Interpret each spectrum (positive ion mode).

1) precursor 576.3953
59.0496  198 (C3H7O+); 59.0757  50; 70.9454  56; 74.9488  56; 87.0442  112 (C4H7O2+); 89.0598  999 (C4H9O2+); 101.0598  131 (C5H9O2+); 102.0915  67;
103.0754  147 (C5H11O2+); 133.0863  527 (C6H13O3+); 147.1020  165 (C7H15O3+); 191.1277  84 (C9H19O4+); 241.1681  60; 253.2213  74; 326.8748  73; 562.4778  77
Call: C26H58NO12+; most likely C26H54O12 as [M+NH4]+. No structure assigned. Likely class: Organooxygen compounds. Eluted at 194 s.
Structure candidates for C26H54O12 [M+NH4]+, most likely first: COCCOCCOCCOCCOCCOCCOCCOCCOCCOCCOCCOC(C)C: 0.21; CCCOCCOCCOCCOCCOCCOCCOCCOCCOCCOCCOCCOC: 0.09; CCCOCCOCCOCCOCC(COCCOCCOCCOC)OCCOCCOCCOC: 0.04; not listed: 0.66

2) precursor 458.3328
59.0496  999 (C3H7O+); 87.0442  131 (C4H7O2+); 89.0598  709 (C4H9O2+); 91.8919  62; 101.0600  114 (C5H9O2+); 103.0755  538 (C5H11O2+); 104.0789  66; 112.8687  61;
117.0913  63 (C6H13O2+); 128.9531  59; 133.0863  157 (C6H13O3+); 147.1019  373 (C7H15O3+); 161.1172  122 (C8H17O3+); 169.0441  63; 209.8418  54; 217.0164  52;
421.3514  57; 443.8703  80
Call: C21H48NO9+; most likely C21H44O9 as [M+NH4]+. No structure assigned. Likely class: Organooxygen compounds. Eluted at 195 s.
Structure candidates for C21H44O9 [M+NH4]+, most likely first: CCCCOCCOCCOCCOCCOCCOCCOCCOCCOC: 0.17; not listed: 0.83

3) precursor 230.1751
69.0702  113 (C5H9+); 81.0700  83 (C6H9+); 83.0858  122 (C6H11+); 95.0858  108 (C7H11+); 97.0649  114 (C6H9O+); 107.0856  139 (C8H11+); 109.1014  140 (C8H13+); 111.0807  78 (C7H11O+);
125.0961  79 (C8H13O+); 149.1326  238 (C11H17+); 150.1361  85; 166.1593  241 (C11H20N+); 167.1435  78 (C11H19O+); 194.1542  114 (C12H20NO+); 195.1383  85 (C12H19O2+); 208.9553  139;
212.1647  999 (C12H22NO2+); 213.1680  133
Call: C12H24NO3+; most likely C12H23NO3 as [M+H]+. No structure assigned. Likely class: Fatty Acyls. Eluted at 213 s.
Structure candidates for C12H23NO3 [M+H]+, most likely first: 12-amino-12-oxododecanoic acid, NC(=O)CCCCCCCCCCC(=O)O (in silico): 0.21; not listed: 0.79

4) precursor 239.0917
60.0812  165; 84.9598  165; 90.9768  102; 100.1124  143; 121.1015  116 (C9H13+); 123.0809  150 (C8H11O+); 137.0600  190 (C8H9O2+); 146.0605  171;
147.0683  175; 179.0706  953 (C10H11O3+); 180.0745  120; 181.0498  132 (C9H9O4+); 193.0865  999 (C11H13O3+); 194.0895  131; 194.1180  117; 216.9511  182;
221.0812  101 (C12H13O4+); 239.0916  333 (precursor)
Call: The ion is C12H15O5+. Eluted at 209 s.
Structure candidates for C12H14O5 [M+H]+, most likely first: CCCc1cc2c(c(=O)o1)C(=O)C(O)C(C)O2: 0.14; 3-(4-methoxyphenyl)pentanedioic acid, COc1ccc(C(CC(=O)O)CC(=O)O)cc1: 0.05; 4,5,6-trimethoxy-3-methyl-3H-2-benzofuran-1-one, COc1cc2c(c(OC)c1OC)C(C)OC2=O: 0.05; not listed: 0.76

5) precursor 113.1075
55.0548  43 (C4H7+); 58.0656  143 (C3H8N+); 62.0243  55; 68.0499  52 (C4H6N+); 69.0452  117 (C3H5N2+); 69.0702  61 (C5H9+); 70.0655  806 (C4H8N+); 71.0294  485;
72.0811  319 (C4H10N+); 72.9374  175; 79.0544  120; 80.0346  95; 85.0762  308 (C4H9N2+); 90.9478  46; 91.8913  79; 96.0809  999 (C6H10N+);
97.0843  50; 113.1075  522 (precursor)
Call: The ion is C6H13N2+. Eluted at 214 s.

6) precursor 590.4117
59.0496  516 (C3H7O+); 87.0442  98 (C4H7O2+); 89.0599  999 (C4H9O2+); 91.8922  91; 101.0597  144 (C5H9O2+); 103.0755  202 (C5H11O2+); 131.0708  80 (C6H11O3+); 133.0861  315 (C6H13O3+);
147.1020  294 (C7H15O3+); 191.1280  68 (C9H19O4+); 194.9988  62; 215.9329  66; 343.1653  133; 413.7962  67; 466.9350  76; 513.8177  68;
517.3045  80; 579.0909  63
Call: C27H60NO12+; most likely C27H56O12 as [M+NH4]+. No structure assigned. Eluted at 202 s.

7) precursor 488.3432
59.0496  422 (C3H7O+); 71.0611  44; 73.0651  45 (C4H9O+); 87.0442  79 (C4H7O2+); 89.0598  999 (C4H9O2+); 91.8923  81; 101.0599  70 (C5H9O2+); 103.0754  246 (C5H11O2+);
133.0862  526 (C6H13O3+); 140.8802  45; 147.1016  240 (C7H15O3+); 161.1175  63 (C8H17O3+); 177.1123  118 (C8H17O4+); 191.1282  82 (C9H19O4+); 205.1440  71 (C10H21O4+); 302.8674  47;
411.7242  50; 452.8406  45
Call: C22H50NO10+; most likely C22H46O10 as [M+NH4]+. No structure assigned. Eluted at 188 s.
Structure candidates for C22H46O10 [M+NH4]+, most likely first: CCCOCCOCCOCCOCCOCCOCCOCCOCCOCCOC: 0.28; COCCOCCOCCOCCOCCOCCOCCOCCOCCOC(C)C: 0.11; not listed: 0.61

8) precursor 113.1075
55.0548  66 (C4H7+); 58.0656  168 (C3H8N+); 62.0242  79; 68.0498  57 (C4H6N+); 69.0451  96 (C3H5N2+); 70.0655  823 (C4H8N+); 71.0294  746; 72.0811  396 (C4H10N+);
72.9374  307; 79.0544  100; 80.0346  133; 81.0575  56; 85.0762  293 (C4H9N2+); 86.0601  49; 90.9478  76; 96.0808  999 (C6H10N+);
97.0842  48; 113.1075  509 (precursor)
Call: The ion is C6H13N2+. Eluted at 194 s.

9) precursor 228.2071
55.0548  14; 57.0704  25; 72.0811  999 (C4H10N+); 73.0844  40; 85.0648  16; 90.9767  18; 95.0490  11; 105.0336  36;
149.0600  136; 150.0633  26; 156.1384  424 (C9H18NO+); 157.1418  41; 183.1496  470 (C10H19N2O+); 184.1533  48; 210.1853  16
Call: The ion is C12H26N3O+. Eluted at 192 s.

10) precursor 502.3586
59.0496  999 (C3H7O+); 87.0442  86 (C4H7O2+); 89.0598  936 (C4H9O2+); 101.0599  162 (C5H9O2+); 103.0755  461 (C5H11O2+); 133.0863  249 (C6H13O3+); 147.1020  336 (C7H15O3+); 166.9165  58;
173.0544  63; 176.9050  56; 241.2496  63; 255.7820  64; 266.0820  61; 273.3210  65
Call: C23H52NO10+; most likely C23H48O10 as [M+NH4]+. No structure assigned. Eluted at 198 s.
Structure candidates for C23H48O10 [M+NH4]+, most likely first: CCCCOCCOCCOCCOCCOCCOCCOCCOCCOCCOC: 0.20; not listed: 0.80

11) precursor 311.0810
68.0499  20; 92.0495  198 (C6H6N+); 108.0445  339 (C6H6NO+); 109.0479  21; 110.0602  15 (C6H8NO+); 127.0504  23 (C5H7N2O2+); 154.0612  29 (C6H8N3O2+); 155.0692  41;
156.0115  659 (C6H6NO2S+); 156.0769  751 (C6H10N3O2+); 157.0151  38; 157.0800  53; 173.0586  24; 218.0231  114 (C6H8N3O4S+); 230.0800  25; 245.1034  175 (C12H13N4O2+);
246.1074  19; 311.0810  999 (precursor)
Call: [M+H]+, C12H14N4O4S, COc1cc(NS(=O)(=O)c2ccc(N)cc2)nc(OC)n1, Sulfadimethoxine [level 2] The isomer Sulfadoxine (COc1ncnc(NS(=O)(=O)c2ccc(N)cc2)c1OC) fits about as well. Class: Benzene and substituted derivatives. Eluted at 204 s.

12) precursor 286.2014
57.0338  23; 60.0812  74 (C3H10N+); 74.0211  23; 74.0967  27; 81.0703  29; 82.9451  38; 85.0285  999 (C4H5O2+); 86.0319  40;
90.9768  27; 95.9653  24; 97.1013  68 (C7H13+); 138.1543  28; 158.9950  24; 184.1702  121 (C11H22NO+); 212.9973  25; 227.1278  108 (C12H19O4+);
274.8127  30; 286.2013  453 (precursor)
Call: Lipid: CAR 8:1 (C15H27NO4, [M+H]+). Eluted at 189 s.

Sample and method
Source: Homo sapiens
Mass spectrometer: Q Exactive
Material: serum
Study: U19 T1000 Serum Untargeted Metabolomics
Repository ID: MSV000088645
